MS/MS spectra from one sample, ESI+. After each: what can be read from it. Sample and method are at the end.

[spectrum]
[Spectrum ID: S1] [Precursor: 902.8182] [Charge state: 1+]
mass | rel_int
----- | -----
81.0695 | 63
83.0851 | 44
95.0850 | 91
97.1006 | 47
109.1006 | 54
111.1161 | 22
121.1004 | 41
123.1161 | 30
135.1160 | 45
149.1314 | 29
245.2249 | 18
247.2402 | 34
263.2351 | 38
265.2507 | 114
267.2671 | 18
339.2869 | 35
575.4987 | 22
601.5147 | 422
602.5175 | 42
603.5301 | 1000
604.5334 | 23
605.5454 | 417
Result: Ion C57H108NO6+, likely [M+NH4]+ of C57H104O6; structure open. Class: Glycerolipids. RT = 949 s CE 27.
Assigned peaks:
- 605.5454: C39H73O4+
- 603.5301: C39H71O4+
- 601.5147: C39H69O4+
- 265.2507: C18H33O+
- 135.1160: C10H15+
- 121.1004: C9H13+
- 109.1006: C8H13+
- 97.1006: C7H13+
- 95.0850: C7H11+
- 83.0851: C6H11+
- 81.0695: C6H9+

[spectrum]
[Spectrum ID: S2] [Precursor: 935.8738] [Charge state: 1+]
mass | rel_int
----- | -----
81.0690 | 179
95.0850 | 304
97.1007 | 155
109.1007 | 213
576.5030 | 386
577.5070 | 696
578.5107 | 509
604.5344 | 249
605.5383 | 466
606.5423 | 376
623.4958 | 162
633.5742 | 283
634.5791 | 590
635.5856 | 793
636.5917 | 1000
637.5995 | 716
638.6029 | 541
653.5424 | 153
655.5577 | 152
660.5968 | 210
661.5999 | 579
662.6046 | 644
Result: The ion is C58H115N2O6+. Another ion of the same compound would help confirm this. RT = 951 s CE 27.
Assigned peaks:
- 662.6046: C42H80NO4+
- 661.5999: C42H79NO4+•
- 655.5577: C38H75N2O6+
- 653.5424: C38H73N2O6+
- 638.6029: C40H80NO4+
- 636.5917: C40H78NO4+
- 606.5423: C38H72NO4+
- 605.5383: C34H73N2O6+
- 578.5107: C36H68NO4+
- 577.5070: C36H67NO4+•
- 109.1007: C8H13+
- 97.1007: C7H13+
- 95.0850: C7H11+
- 81.0690: C6H9+

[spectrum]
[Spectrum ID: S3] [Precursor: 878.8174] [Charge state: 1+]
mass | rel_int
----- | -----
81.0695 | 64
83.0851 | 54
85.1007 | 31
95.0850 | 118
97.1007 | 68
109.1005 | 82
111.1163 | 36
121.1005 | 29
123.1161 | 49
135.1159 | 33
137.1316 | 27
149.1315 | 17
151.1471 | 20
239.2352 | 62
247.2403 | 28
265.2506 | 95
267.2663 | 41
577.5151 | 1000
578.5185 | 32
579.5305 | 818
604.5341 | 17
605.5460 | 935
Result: Lipid: TG 52:1 (C55H104O6, [M+NH4]+). Sum composition; the individual chains are not resolved. RT = 948 s CE 27.
Assigned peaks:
- 605.5460: C39H73O4+
- 579.5305: C37H71O4+
- 577.5151: C37H69O4+
- 267.2663: C18H35O+
- 265.2506: C18H33O+
- 239.2352: C16H31O+
- 123.1161: C9H15+
- 109.1005: C8H13+
- 97.1007: C7H13+
- 95.0850: C7H11+
- 83.0851: C6H11+
- 81.0695: C6H9+

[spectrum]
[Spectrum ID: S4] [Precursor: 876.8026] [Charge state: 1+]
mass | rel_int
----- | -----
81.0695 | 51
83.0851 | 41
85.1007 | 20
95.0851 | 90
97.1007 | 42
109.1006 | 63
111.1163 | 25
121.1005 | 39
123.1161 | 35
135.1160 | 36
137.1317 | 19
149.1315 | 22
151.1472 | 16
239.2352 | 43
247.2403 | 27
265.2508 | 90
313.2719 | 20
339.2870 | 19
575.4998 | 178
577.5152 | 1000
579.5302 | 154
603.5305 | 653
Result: Level 3: TG 52:2 | C55H102O6 | [M+NH4]+. RT = 945 s CE 27.
Assigned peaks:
- 603.5305: C39H71O4+
- 579.5302: C37H71O4+
- 577.5152: C37H69O4+
- 575.4998: C37H67O4+
- 265.2508: C18H33O+
- 239.2352: C16H31O+
- 109.1006: C8H13+
- 97.1007: C7H13+
- 95.0851: C7H11+
- 83.0851: C6H11+
- 81.0695: C6H9+

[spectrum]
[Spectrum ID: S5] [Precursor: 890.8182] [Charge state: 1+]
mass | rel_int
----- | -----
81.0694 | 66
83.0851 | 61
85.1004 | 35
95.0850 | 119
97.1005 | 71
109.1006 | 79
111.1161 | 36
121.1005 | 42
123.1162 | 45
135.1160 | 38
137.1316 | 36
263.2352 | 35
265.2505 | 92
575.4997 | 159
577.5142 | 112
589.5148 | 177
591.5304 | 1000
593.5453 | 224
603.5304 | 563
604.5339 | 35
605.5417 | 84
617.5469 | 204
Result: triacylglycerol; TG 53:2; C56H104O6; [M+NH4]+. RT = 946 s CE 27.
Assigned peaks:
- 617.5469: C40H73O4+
- 603.5304: C39H71O4+
- 593.5453: C38H73O4+
- 591.5304: C38H71O4+
- 589.5148: C38H69O4+
- 577.5142: C37H69O4+
- 575.4997: C37H67O4+
- 265.2505: C18H33O+
- 123.1162: C9H15+
- 121.1005: C9H13+
- 109.1006: C8H13+
- 97.1005: C7H13+
- 95.0850: C7H11+
- 83.0851: C6H11+
- 81.0694: C6H9+

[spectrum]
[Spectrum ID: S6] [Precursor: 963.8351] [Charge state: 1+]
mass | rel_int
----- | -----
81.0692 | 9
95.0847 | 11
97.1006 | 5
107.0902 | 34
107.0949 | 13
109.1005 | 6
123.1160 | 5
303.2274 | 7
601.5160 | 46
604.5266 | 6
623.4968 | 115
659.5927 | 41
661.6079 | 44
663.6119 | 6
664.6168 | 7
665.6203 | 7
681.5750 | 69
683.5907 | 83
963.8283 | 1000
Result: Ion C61H112NaO6+, likely [M+Na]+ of C61H112O6; structure open. Class: Glycerolipids. RT = 941 s CE 27.
Assigned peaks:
- 963.8283: C61H112NaO6+ precursor
- 623.4968: C39H68NaO4+
- 303.2274: C18H32NaO2+
- 123.1160: C9H15+
- 109.1005: C8H13+
- 97.1006: C7H13+
- 95.0847: C7H11+
- 81.0692: C6H9+

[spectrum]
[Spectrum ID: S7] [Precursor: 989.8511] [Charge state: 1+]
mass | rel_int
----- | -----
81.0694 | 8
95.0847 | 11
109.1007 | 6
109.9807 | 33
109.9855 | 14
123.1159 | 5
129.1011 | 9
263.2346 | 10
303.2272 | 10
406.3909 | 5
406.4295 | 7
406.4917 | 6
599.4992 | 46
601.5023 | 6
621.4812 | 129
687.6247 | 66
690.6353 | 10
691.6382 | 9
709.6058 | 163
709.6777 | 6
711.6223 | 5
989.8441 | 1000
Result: Ion C63H114NaO6+, likely [M+Na]+ of C63H114O6; structure open. Class: Glycerolipids. RT = 944 s CE 27.
Assigned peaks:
- 989.8441: C63H114NaO6+ precursor
- 691.6382: C48H83O2+
- 621.4812: C39H66NaO4+
- 303.2272: C18H32NaO2+
- 95.0847: C7H11+
- 81.0694: C6H9+

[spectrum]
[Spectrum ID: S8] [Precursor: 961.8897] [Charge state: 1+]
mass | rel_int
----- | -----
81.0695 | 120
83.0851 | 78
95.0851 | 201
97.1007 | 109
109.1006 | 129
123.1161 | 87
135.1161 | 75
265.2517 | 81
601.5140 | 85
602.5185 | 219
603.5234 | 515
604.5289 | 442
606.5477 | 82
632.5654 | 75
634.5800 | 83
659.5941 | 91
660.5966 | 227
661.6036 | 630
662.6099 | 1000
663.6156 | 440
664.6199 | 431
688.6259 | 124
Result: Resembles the [M+NH4]+ spectrum of TG 56:2 (m/z 932.8641); the precursor differs by +CH3N. Formula C60H113NO6, [M+NH4]+. The formula is firmer than the structure. RT = 952 s CE 27.
Assigned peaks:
- 664.6199: C42H82NO4+
- 604.5289: C38H70NO4+
- 265.2517: C18H33O+
- 135.1161: C10H15+
- 123.1161: C9H15+
- 109.1006: C8H13+
- 97.1007: C7H13+
- 95.0851: C7H11+

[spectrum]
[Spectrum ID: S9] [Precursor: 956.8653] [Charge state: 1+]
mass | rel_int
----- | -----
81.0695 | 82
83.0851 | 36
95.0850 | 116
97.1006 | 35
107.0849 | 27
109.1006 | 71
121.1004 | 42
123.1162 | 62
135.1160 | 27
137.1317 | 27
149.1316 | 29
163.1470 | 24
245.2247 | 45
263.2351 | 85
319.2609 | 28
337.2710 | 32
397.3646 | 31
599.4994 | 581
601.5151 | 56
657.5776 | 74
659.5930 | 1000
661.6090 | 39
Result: Lipid: TG 58:4 (C61H110O6, [M+NH4]+). RT = 947 s CE 27.
Assigned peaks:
- 659.5930: C43H79O4+
- 657.5776: C43H77O4+
- 601.5151: C39H69O4+
- 599.4994: C39H67O4+
- 263.2351: C18H31O+
- 245.2247: C18H29+
- 123.1162: C9H15+
- 121.1004: C9H13+
- 109.1006: C8H13+
- 95.0850: C7H11+
- 81.0695: C6H9+

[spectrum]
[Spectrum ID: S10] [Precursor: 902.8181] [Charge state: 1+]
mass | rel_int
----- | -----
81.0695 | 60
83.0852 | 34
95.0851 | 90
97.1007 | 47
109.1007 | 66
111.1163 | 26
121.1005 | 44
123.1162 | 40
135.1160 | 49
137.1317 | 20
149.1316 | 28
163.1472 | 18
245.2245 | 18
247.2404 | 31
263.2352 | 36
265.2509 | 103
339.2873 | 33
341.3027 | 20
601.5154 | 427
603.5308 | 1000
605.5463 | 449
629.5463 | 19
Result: Ion C57H108NO6+, likely [M+NH4]+ of C57H104O6; structure open. Class: Glycerolipids. RT = 943 s CE 27.
Assigned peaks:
- 605.5463: C39H73O4+
- 603.5308: C39H71O4+
- 601.5154: C39H69O4+
- 265.2509: C18H33O+
- 135.1160: C10H15+
- 123.1162: C9H15+
- 121.1005: C9H13+
- 109.1007: C8H13+
- 97.1007: C7H13+
- 95.0851: C7H11+
- 81.0695: C6H9+

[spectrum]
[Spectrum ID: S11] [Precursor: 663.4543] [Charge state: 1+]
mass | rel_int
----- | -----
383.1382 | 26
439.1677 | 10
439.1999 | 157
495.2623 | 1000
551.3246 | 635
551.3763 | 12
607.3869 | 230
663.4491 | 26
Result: Level 2: Tris(2,4-di-tert-butylphenyl)phosphate | C42H63O4P | [M+H]+ | CC(C)(C)c1ccc(OP(=O)(Oc2ccc(C(C)(C)C)cc2C(C)(C)C)Oc2ccc(C(C)(C)C)cc2C(C)(C)C)c(C(C)(C)C)c1. Class: Organic acids and derivatives / Organic phosphoric acids and derivatives. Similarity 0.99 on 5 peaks. RT = 948 s CE 27.
Assigned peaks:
- 663.4491: C42H64O4P+ precursor
- 607.3869: C38H56O4P+
- 551.3246: C34H48O4P+
- 495.2623: C30H40O4P+
- 439.1999: C26H32O4P+
- 383.1382: C22H24O4P+

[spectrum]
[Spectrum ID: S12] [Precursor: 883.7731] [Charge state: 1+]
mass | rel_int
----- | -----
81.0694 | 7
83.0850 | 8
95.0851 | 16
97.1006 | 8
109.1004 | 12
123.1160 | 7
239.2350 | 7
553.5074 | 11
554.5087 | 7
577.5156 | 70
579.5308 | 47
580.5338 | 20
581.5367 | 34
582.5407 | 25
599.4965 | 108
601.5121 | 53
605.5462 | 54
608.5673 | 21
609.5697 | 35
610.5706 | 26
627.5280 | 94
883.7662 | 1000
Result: Ion C55H104NaO6+, likely [M+Na]+ of C55H104O6; structure open. Class: Glycerolipids. RT = 943 s CE 27.
Assigned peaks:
- 883.7662: C55H104NaO6+ precursor
- 627.5280: C39H72NaO4+
- 599.4965: C37H68NaO4+
- 239.2350: C16H31O+
- 123.1160: C9H15+
- 109.1004: C8H13+
- 97.1006: C7H13+
- 95.0851: C7H11+
- 83.0850: C6H11+
- 81.0694: C6H9+

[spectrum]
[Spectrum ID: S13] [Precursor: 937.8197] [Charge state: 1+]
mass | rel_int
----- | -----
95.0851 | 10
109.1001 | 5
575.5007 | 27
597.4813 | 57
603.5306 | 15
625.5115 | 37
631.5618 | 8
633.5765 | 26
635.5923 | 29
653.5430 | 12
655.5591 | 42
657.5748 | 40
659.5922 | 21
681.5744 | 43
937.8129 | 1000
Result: Ion C59H110NaO6+, likely [M+Na]+ of C59H110O6; structure open. Class: Glycerolipids. RT = 951 s CE 27.
Assigned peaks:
- 937.8129: C59H110NaO6+ precursor
- 681.5744: C43H78NaO4+
- 653.5430: C41H74NaO4+
- 625.5115: C39H70NaO4+
- 597.4813: C37H66NaO4+
- 109.1001: C8H13+
- 95.0851: C7H11+

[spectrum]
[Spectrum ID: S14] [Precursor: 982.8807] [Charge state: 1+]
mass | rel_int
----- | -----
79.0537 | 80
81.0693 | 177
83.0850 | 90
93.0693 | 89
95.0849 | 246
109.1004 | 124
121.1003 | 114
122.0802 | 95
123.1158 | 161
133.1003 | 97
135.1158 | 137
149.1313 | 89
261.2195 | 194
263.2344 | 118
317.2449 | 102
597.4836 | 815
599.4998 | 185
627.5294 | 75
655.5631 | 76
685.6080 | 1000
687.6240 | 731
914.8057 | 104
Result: Lipid: TG 60:5 (C63H112O6, [M+NH4]+). RT = 946 s CE 27.
Assigned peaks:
- 687.6240: C45H83O4+
- 685.6080: C45H81O4+
- 655.5631: C43H75O4+
- 627.5294: C41H71O4+
- 599.4998: C39H67O4+
- 597.4836: C39H65O4+
- 317.2449: C21H33O2+
- 263.2344: C18H31O+
- 261.2195: C18H29O+
- 149.1313: C11H17+
- 135.1158: C10H15+
- 133.1003: C10H13+
- 123.1158: C9H15+
- 122.0802: C4H12NO3+
- 121.1003: C9H13+
- 109.1004: C8H13+
- 95.0849: C7H11+
- 93.0693: C7H9+
- 83.0850: C6H11+
- 81.0693: C6H9+
- 79.0537: C6H7+

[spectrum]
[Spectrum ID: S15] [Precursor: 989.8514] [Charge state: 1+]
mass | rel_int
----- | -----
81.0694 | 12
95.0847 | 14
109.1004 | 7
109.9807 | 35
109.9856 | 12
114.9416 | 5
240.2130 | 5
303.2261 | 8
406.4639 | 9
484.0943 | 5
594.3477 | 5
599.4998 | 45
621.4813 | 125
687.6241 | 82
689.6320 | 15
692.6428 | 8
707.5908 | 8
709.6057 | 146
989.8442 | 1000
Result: Ion C63H114NaO6+, likely [M+Na]+ of C63H114O6; structure open. Class: Glycerolipids. RT = 952 s CE 27.
Assigned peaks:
- 989.8442: C63H114NaO6+ precursor
- 621.4813: C39H66NaO4+
- 303.2261: C18H32NaO2+
- 109.1004: C8H13+
- 95.0847: C7H11+
- 81.0694: C6H9+

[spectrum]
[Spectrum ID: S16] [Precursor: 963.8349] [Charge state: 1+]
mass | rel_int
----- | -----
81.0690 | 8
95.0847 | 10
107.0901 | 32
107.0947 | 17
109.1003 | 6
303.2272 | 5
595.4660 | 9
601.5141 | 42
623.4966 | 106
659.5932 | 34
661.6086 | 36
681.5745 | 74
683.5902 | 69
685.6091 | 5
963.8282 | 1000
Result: Ion C61H112NaO6+, likely [M+Na]+ of C61H112O6; structure open. Class: Glycerolipids. RT = 949 s CE 27.
Assigned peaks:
- 963.8282: C61H112NaO6+ precursor
- 623.4966: C39H68NaO4+
- 595.4660: C37H64NaO4+
- 303.2272: C18H32NaO2+
- 109.1003: C8H13+
- 95.0847: C7H11+
- 81.0690: C6H9+

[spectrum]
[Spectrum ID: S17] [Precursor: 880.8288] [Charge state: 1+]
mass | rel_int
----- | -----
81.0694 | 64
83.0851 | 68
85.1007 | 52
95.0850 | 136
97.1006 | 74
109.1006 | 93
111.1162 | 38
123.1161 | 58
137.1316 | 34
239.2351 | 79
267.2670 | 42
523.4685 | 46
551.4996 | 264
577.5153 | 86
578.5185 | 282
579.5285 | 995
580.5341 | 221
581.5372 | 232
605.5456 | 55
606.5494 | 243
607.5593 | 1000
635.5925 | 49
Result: Formula only (level 4): ion C55H110NO6+; adduct uncertain. RT = 949 s CE 27.
Assigned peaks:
- 635.5925: C41H79O4+
- 607.5593: C39H75O4+
- 579.5285: C37H71O4+
- 551.4996: C35H67O4+
- 523.4685: C33H63O4+
- 267.2670: C18H35O+
- 239.2351: C16H31O+
- 123.1161: C9H15+
- 109.1006: C8H13+
- 97.1006: C7H13+
- 95.0850: C7H11+
- 85.1007: C6H13+
- 83.0851: C6H11+
- 81.0694: C6H9+

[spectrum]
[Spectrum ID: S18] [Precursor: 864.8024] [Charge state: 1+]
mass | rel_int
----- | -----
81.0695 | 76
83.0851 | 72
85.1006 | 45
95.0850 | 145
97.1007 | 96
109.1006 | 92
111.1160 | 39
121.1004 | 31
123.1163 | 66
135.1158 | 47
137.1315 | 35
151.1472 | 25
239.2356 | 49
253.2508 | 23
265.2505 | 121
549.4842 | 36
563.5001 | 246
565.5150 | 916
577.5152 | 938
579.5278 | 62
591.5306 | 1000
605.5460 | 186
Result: [M+NH4]+ of TG 51:1, C54H102O6 (rule-based lipid annotation). RT = 942 s CE 27.
Assigned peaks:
- 605.5460: C39H73O4+
- 591.5306: C38H71O4+
- 579.5278: C37H71O4+
- 577.5152: C37H69O4+
- 565.5150: C36H69O4+
- 563.5001: C36H67O4+
- 265.2505: C18H33O+
- 239.2356: C16H31O+
- 135.1158: C10H15+
- 123.1163: C9H15+
- 109.1006: C8H13+
- 97.1007: C7H13+
- 95.0850: C7H11+
- 85.1006: C6H13+
- 83.0851: C6H11+
- 81.0695: C6H9+

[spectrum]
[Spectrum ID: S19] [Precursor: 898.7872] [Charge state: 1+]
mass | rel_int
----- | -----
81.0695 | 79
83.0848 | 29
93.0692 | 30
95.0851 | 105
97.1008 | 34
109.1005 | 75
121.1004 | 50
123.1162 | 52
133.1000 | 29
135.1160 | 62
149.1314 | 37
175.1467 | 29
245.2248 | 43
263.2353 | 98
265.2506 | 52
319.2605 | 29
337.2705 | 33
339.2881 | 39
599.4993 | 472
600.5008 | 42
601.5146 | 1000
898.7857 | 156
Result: Ion C57H104NO6+, likely [M+NH4]+ of C57H100O6; structure open. Class: Glycerolipids. RT = 944 s CE 27.
Assigned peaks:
- 898.7857: C57H104NO6+ precursor
- 601.5146: C39H69O4+
- 599.4993: C39H67O4+
- 265.2506: C18H33O+
- 263.2353: C18H31O+
- 245.2248: C18H29+
- 135.1160: C10H15+
- 123.1162: C9H15+
- 121.1004: C9H13+
- 109.1005: C8H13+
- 95.0851: C7H11+
- 81.0695: C6H9+

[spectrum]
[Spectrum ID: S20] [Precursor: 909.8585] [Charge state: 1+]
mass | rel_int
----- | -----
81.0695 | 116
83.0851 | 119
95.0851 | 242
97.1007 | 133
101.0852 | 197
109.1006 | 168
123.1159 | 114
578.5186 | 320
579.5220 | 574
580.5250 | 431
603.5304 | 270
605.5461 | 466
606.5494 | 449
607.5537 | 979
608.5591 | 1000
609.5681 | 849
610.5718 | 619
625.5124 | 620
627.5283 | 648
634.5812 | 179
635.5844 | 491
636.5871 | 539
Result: The ion is C56H113N2O6+. Another ion of the same compound would help confirm this. RT = 948 s CE 27.
Assigned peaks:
- 636.5871: C40H78NO4+
- 627.5283: C36H71N2O6+
- 610.5718: C38H76NO4+
- 608.5591: C38H74NO4+
- 605.5461: C34H73N2O6+
- 603.5304: C34H71N2O6+
- 580.5250: C36H70NO4+
- 123.1159: C9H15+
- 109.1006: C8H13+
- 97.1007: C7H13+
- 95.0851: C7H11+
- 83.0851: C6H11+
- 81.0695: C6H9+

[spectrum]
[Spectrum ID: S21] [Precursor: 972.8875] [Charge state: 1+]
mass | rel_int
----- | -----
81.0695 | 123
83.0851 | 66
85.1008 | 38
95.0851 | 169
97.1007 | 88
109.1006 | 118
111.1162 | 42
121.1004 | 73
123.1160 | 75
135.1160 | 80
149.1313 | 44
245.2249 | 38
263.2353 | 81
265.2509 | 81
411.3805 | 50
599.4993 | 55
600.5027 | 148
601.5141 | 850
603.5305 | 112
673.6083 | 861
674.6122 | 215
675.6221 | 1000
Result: Ion C62H118NO6+, likely [M+NH4]+ of C62H114O6; structure open. Class: Glycerolipids. RT = 946 s CE 27.
Assigned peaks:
- 675.6221: C44H83O4+
- 673.6083: C44H81O4+
- 603.5305: C39H71O4+
- 601.5141: C39H69O4+
- 411.3805: C26H51O3+
- 265.2509: C18H33O+
- 263.2353: C18H31O+
- 149.1313: C11H17+
- 135.1160: C10H15+
- 123.1160: C9H15+
- 121.1004: C9H13+
- 111.1162: C8H15+
- 109.1006: C8H13+
- 97.1007: C7H13+
- 95.0851: C7H11+
- 83.0851: C6H11+
- 81.0695: C6H9+

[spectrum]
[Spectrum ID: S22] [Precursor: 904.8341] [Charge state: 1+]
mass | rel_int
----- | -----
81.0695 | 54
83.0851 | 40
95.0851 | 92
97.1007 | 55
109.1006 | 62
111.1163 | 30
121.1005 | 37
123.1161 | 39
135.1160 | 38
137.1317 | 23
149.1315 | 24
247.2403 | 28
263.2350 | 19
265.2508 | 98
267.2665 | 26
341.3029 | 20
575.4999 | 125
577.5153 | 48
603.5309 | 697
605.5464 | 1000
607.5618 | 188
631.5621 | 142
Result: Lipid: TG 54:2 (C57H106O6, [M+NH4]+). Only the total of carbons and double bonds is known. RT = 947 s CE 27.
Assigned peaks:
- 631.5621: C41H75O4+
- 607.5618: C39H75O4+
- 605.5464: C39H73O4+
- 603.5309: C39H71O4+
- 577.5153: C37H69O4+
- 575.4999: C37H67O4+
- 265.2508: C18H33O+
- 109.1006: C8H13+
- 97.1007: C7H13+
- 95.0851: C7H11+
- 83.0851: C6H11+
- 81.0695: C6H9+

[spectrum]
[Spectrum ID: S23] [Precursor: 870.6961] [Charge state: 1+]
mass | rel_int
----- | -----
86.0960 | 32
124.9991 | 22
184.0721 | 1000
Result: Ion C50H97NO8P+, likely [M+H]+ of C50H96NO8P; structure open. Class: Glycerophospholipids. RT = 947 s CE 27.
Assigned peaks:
- 184.0721: C5H15NO4P+

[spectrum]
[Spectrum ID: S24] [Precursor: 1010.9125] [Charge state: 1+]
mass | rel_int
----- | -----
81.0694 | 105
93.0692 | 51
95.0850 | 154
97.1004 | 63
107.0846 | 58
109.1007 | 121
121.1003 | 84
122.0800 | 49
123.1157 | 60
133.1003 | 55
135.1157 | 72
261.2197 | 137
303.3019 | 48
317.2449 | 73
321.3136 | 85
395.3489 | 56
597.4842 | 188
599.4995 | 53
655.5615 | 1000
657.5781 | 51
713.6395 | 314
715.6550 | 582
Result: Lipid: TG 62:5 (C65H116O6, [M+NH4]+). Sum composition; the individual chains are not resolved. RT = 948 s CE 27.
Assigned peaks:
- 715.6550: C47H87O4+
- 713.6395: C47H85O4+
- 657.5781: C43H77O4+
- 655.5615: C43H75O4+
- 599.4995: C39H67O4+
- 597.4842: C39H65O4+
- 395.3489: C25H47O3+
- 321.3136: C22H41O+
- 317.2449: C21H33O2+
- 303.3019: C22H39+
- 261.2197: C18H29O+
- 135.1157: C10H15+
- 133.1003: C10H13+
- 123.1157: C9H15+
- 122.0800: C4H12NO3+
- 121.1003: C9H13+
- 109.1007: C8H13+
- 107.0846: C8H11+
- 97.1004: C7H13+
- 95.0850: C7H11+
- 93.0692: C7H9+
- 81.0694: C6H9+

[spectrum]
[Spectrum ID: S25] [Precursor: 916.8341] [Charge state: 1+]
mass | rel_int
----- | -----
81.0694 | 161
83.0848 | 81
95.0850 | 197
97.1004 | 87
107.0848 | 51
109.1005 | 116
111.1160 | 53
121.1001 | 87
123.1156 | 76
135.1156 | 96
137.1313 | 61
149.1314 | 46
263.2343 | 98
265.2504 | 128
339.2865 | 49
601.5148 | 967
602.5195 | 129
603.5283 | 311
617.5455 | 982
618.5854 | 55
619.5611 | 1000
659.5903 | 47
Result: triacylglycerol; TG 55:3; C58H106O6; [M+NH4]+. RT = 948 s CE 27.
Assigned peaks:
- 659.5903: C43H79O4+
- 619.5611: C40H75O4+
- 617.5455: C40H73O4+
- 603.5283: C39H71O4+
- 601.5148: C39H69O4+
- 339.2865: C21H39O3+
- 265.2504: C18H33O+
- 263.2343: C18H31O+
- 149.1314: C11H17+
- 137.1313: C10H17+
- 135.1156: C10H15+
- 123.1156: C9H15+
- 121.1001: C9H13+
- 111.1160: C8H15+
- 109.1005: C8H13+
- 107.0848: C8H11+
- 97.1004: C7H13+
- 95.0850: C7H11+
- 83.0848: C6H11+
- 81.0694: C6H9+

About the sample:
Source: Helicoverpa armigera
Mass spectrometer: Thermo Fusion Tribrid Orbitrap
Run details: treatment: artificial diet (control); medium: artificial diet; time: mid response (12-24 h); material: whole larvae; method: positive mode; chromatography: Reversed phase; ACQUITY UPLC HSS T3 (100 x 2.1mm,1.8um)
Dataset: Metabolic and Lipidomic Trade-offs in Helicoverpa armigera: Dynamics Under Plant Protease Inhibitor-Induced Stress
